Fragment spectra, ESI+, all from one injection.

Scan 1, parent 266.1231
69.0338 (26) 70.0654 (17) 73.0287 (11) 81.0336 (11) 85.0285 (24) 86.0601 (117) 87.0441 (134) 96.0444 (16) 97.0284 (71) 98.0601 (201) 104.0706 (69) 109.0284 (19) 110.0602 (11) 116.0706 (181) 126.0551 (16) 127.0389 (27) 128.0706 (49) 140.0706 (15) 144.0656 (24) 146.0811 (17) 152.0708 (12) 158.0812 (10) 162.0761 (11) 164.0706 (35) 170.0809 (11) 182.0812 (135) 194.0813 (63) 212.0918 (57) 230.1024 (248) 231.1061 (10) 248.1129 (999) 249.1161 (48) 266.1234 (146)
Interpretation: Level 3: related to the [M+H]+ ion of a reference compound, O=CC(NCC(O)C(O)CO)C(O)C(O)C(O)CO, with -H2O (-18.0106 Da). That gives C10H20NO7+. Most simply water lost: an anhydro form, or an in-source dehydration ion of the same compound, position undetermined. The scaffold is a hypothesis. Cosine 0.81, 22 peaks. RT 0.3 min.

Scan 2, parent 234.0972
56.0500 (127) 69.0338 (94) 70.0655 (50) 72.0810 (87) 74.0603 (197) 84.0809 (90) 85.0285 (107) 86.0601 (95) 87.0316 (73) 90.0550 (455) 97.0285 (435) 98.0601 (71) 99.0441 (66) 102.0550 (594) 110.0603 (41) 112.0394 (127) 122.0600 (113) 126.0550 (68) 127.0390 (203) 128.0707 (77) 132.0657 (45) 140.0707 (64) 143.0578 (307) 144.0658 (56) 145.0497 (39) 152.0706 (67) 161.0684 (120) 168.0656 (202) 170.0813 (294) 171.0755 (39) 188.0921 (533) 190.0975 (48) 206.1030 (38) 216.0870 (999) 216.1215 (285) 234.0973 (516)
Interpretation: Ion formula C9H16NO6+; adduct and structure open. Likely class: Carboxylic acids and derivatives. RT 0.3 min.

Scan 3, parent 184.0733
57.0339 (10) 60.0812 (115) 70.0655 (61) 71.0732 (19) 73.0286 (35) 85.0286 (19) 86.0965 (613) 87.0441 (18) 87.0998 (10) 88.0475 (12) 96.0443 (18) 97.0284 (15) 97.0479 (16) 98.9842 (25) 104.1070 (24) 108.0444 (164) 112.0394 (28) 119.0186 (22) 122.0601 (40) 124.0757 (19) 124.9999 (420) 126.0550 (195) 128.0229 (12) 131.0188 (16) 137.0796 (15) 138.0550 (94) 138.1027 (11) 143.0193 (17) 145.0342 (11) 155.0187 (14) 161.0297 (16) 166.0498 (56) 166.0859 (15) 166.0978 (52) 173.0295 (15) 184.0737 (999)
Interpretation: Ion formula C5H15NO4P+; adduct and structure open. RT 0.3 min.

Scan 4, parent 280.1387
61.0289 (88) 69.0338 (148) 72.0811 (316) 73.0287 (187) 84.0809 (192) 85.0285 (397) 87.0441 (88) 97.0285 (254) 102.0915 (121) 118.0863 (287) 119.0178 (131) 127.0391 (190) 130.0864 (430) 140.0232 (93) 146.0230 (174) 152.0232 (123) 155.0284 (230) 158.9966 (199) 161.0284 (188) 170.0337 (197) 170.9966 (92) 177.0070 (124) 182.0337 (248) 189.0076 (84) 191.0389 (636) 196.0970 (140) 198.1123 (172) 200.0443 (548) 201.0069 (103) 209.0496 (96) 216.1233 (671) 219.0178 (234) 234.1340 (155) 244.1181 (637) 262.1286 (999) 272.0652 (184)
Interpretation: Ion formula C11H22NO7+; adduct and structure open. RT 0.3 min.
Ranked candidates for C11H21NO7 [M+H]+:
18% CC(C)C(NCC(=O)C(O)C(O)C(O)CO)C(=O)O
10% N-(1-Deoxy-1-fructosyl)valine, CC(C)C(NCC1(O)OC(CO)C(O)C1O)C(=O)O
7% N-(1-deoxy-fructopyranos-1-yl)-valine betaine, CC(C)C(NCC1(O)OCC(O)C(O)C1O)C(=O)O
65% none of these

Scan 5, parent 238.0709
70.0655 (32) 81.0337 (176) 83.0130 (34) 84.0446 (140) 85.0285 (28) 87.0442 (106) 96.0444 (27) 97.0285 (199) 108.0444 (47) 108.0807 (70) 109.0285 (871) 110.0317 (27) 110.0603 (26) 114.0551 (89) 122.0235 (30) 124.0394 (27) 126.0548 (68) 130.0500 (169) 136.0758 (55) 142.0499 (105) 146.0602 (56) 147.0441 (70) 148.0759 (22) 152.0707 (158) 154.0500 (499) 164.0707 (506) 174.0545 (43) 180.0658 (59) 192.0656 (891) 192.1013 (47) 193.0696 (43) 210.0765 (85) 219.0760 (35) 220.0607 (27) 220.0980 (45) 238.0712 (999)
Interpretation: Likely formula C11H11NO5 ([M+H]+, ion C11H12NO5+). Likely class: Carboxylic acids and derivatives. RT 0.3 min.
Ranked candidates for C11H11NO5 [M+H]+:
38% O=C(CN1C(=O)CCC1C(=O)O)c1ccco1
62% none of these

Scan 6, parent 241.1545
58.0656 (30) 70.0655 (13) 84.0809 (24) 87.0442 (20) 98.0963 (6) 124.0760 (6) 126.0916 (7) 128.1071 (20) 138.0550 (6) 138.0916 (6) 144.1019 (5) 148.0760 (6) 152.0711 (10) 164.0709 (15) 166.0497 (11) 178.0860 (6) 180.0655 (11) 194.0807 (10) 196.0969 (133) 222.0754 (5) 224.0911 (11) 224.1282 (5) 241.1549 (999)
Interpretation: Likely formula C12H17NO3 ([M+NH4]+, ion C12H21N2O3+). RT 0.4 min.

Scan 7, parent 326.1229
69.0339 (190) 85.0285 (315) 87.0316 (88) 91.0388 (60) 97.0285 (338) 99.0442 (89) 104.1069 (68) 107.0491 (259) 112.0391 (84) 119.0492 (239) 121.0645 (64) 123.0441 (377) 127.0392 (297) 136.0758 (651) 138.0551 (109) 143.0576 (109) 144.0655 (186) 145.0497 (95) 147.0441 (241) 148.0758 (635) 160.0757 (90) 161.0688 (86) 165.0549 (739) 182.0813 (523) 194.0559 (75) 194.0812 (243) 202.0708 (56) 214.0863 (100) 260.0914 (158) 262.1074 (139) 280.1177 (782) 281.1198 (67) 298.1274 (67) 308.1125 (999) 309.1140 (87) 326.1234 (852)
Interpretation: Ion formula C15H20NO7+; adduct and structure open. Likely class: Carboxylic acids and derivatives. RT 0.4 min.

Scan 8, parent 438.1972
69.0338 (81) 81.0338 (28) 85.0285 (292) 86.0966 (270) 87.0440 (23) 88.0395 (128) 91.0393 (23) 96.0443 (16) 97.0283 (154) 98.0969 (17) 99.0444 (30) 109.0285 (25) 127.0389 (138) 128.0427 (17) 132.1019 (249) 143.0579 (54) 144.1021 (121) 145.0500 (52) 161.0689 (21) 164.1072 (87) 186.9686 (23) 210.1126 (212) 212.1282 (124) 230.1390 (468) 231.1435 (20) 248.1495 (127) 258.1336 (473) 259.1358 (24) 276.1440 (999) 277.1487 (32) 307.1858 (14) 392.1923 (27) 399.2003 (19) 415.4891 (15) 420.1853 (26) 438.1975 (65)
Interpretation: Ion formula C18H32NO11+; adduct and structure open. RT 0.4 min.

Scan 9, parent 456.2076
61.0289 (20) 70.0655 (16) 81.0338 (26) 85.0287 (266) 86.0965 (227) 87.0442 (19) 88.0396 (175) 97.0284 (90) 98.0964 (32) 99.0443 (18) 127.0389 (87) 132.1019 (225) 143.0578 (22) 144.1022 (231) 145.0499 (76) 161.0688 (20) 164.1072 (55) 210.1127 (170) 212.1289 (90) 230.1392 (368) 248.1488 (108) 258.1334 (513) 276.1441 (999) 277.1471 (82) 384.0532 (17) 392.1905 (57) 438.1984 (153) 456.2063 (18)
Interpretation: Assigned ions: 276.1441 C12H22NO6+, 258.1334 C12H20NO5+, 230.1392 C11H20NO4+, 85.0287 C4H5O2+. Ion formula C18H34NO12+; adduct and structure open. RT 0.4 min.

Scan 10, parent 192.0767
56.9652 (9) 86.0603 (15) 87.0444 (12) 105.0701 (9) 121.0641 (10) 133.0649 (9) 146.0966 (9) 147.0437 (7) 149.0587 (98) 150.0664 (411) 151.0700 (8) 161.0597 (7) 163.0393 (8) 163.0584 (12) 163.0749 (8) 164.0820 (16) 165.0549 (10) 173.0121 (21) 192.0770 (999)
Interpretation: Ion formula C9H10N3O2+; adduct and structure open. RT 0.4 min.

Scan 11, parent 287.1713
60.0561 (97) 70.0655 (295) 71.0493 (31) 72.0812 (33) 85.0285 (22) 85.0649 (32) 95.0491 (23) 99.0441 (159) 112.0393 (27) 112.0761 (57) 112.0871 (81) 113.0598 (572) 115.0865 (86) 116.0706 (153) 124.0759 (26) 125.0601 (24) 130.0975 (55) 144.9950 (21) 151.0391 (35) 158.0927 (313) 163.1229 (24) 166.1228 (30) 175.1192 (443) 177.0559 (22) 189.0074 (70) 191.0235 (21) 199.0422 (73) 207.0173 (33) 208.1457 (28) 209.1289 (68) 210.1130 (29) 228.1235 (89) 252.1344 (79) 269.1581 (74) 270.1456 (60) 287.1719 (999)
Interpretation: Peaks explained: 175.1192 C6H15N4O2+, 158.0927 C6H12N3O2+, 113.0598 C6H9O2+, 70.0655 C4H8N+. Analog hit: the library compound | CCCC=CC(=O)NC(CCCNC(=N)N)C(=O)O | [M+H]+ | delta +15.9949 | +O. Ion C12H23N4O4+, neutral C12H22N4O4. The link is tentative. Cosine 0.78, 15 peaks. RT 0.5 min.

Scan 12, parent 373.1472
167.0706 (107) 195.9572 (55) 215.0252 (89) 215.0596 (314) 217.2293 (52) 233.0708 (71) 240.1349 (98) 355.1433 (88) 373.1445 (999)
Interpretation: No confident match or formula. RT 0.6 min.

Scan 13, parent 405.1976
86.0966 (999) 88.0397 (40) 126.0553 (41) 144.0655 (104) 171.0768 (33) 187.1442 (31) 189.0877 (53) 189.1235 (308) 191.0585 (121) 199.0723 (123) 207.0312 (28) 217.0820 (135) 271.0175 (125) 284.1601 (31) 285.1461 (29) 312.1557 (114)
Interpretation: Fragments: 189.1235 C8H17N2O3+, 86.0966 C5H12N+. Likely formula C16H28N4O8 ([M+H]+, ion C16H29N4O8+). Likely class: Polypeptides. RT 0.6 min.
Ranked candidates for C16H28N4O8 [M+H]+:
14% CC(C)CC(NC(=O)C(NC(=O)C(N)CC(=O)O)C(C)O)C(=O)NCC(=O)O (in silico)
4% CCC(C)C(NC(=O)C(NC(=O)C(N)CC(=O)O)C(C)O)C(=O)NCC(=O)O (in silico)
82% none of these

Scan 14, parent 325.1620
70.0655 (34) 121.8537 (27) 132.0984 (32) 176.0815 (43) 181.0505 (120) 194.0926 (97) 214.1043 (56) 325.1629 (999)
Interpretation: Not annotated. RT 1.0 min.

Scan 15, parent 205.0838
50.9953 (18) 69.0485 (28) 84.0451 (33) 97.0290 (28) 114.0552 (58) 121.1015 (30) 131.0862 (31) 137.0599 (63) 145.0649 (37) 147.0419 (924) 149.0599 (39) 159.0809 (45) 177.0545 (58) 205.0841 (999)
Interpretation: Ion formula C10H14NaO3+; adduct and structure open. RT 1.1 min.
Ranked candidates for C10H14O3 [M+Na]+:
8% 2,2,6-trimethyl-7,7a-dihydro-3aH-1,3-benzodioxol-4-one, CC1=CC(=O)C2OC(C)(C)OC2C1
5% 2,2-dimethyl-4,4a,8,8a-tetrahydro-1,3-benzodioxin-5-one, CC1(C)OCC2C(=O)C=CCC2O1
4% 2,2,3a-trimethyl-4,7a-dihydro-1,3-benzodioxol-5-one, CC1(C)OC2C=CC(=O)CC2(C)O1
4% 2,2,7a-trimethyl-3a,4-dihydro-1,3-benzodioxol-5-one, CC1(C)OC2CC(=O)C=CC2(C)O1
79% none of these

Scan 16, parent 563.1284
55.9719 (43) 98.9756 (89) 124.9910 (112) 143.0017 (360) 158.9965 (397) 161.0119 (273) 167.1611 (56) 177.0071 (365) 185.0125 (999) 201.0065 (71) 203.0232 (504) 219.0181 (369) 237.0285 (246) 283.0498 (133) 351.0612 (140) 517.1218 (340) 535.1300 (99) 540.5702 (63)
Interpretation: No annotation. RT 2.0 min.

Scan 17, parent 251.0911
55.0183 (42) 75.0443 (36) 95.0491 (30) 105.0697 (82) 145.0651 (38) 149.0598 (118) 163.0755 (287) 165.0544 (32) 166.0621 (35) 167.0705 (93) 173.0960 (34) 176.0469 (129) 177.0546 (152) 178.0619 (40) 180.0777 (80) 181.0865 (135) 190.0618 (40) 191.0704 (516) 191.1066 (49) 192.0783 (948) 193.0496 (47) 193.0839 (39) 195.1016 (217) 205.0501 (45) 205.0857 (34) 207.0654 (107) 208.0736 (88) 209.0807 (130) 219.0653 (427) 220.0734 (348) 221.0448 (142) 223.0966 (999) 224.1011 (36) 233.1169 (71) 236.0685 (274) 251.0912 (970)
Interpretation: Ion formula C13H15O5+; adduct and structure open. RT 2.1 min.

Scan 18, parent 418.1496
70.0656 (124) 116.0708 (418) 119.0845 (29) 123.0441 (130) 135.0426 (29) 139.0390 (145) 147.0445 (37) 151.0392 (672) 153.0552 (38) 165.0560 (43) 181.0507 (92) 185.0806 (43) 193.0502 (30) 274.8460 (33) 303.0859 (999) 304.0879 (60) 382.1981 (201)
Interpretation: Fragment formulas: 303.0859 C16H15O6+, 151.0392 C8H7O3+, 139.0390 C7H7O3+, 123.0441 C7H7O2+, 116.0708 C5H10NO2+, 70.0656 C4H8N+. Likely formula C21H23NO8 ([M+H]+, ion C21H24NO8+). Likely class: Flavonoids. RT 2.2 min.
Ranked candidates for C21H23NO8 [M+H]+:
17% O=C(O)C1CCCN1Cc1c(O)cc(O)c2c1OC(c1ccc(O)c(O)c1)C(O)C2 (in silico)
83% none of these

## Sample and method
Mass spectrometer: Q Exactive
Method: C18 RP-UHPLC Q Exactive positive
Run type: blank
Dataset: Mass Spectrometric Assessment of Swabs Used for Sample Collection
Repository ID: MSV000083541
